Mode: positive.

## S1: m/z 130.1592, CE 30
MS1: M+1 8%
>10%: 74.0967 [C4H12N+ loss of C4H8], 88.1122 [C5H14N+ loss of C3H6], 130.1592 [C8H20N+ precursor].
Call: Composition C8H20N+; not identified further. Elutes at 581 s.

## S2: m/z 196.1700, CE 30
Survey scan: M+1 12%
<10%: 81.0701 [C6H9+ loss of C6H13NO], 84.0447 [C4H6NO+ loss of C8H16], 95.0856 [C7H11+ loss of C5H11NO]. >10%: 196.1698 [C12H22NO+ precursor].
Call: Composition C12H22NO+; not identified further. Elutes at 582 s.

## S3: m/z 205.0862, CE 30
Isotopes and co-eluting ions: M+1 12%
>10%: 149.0234 [C8H5O3+ loss of C4H8].
Call: Composition C12H13O3+; not identified further. Possibly formed in the source. Elutes at 582 s.

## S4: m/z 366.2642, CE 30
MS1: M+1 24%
>10%: 88.1122 [C5H14N+].
Call: Composition C21H36NO4+; not identified further. Elutes at 583 s.

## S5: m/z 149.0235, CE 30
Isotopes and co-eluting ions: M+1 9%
<10%: 93.0335 [C6H5O+ loss of C2O2], 111.0444, 121.0394. >10%: 121.0285 [C7H5O2+ loss of CO], 149.0235 [C8H5O3+ precursor].
Call: Composition C8H5O3+; not identified further. Elutes at 584 s.

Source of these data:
Organism: Arabidopsis thaliana
Instrument: Thermo Q Exactive HF hybrid Orbitrap
Method: lipidomics, CSH C18, positive mode
Material: plant tissue
Data set: Arabidopsis Nit1 knockout metabolomics
Repository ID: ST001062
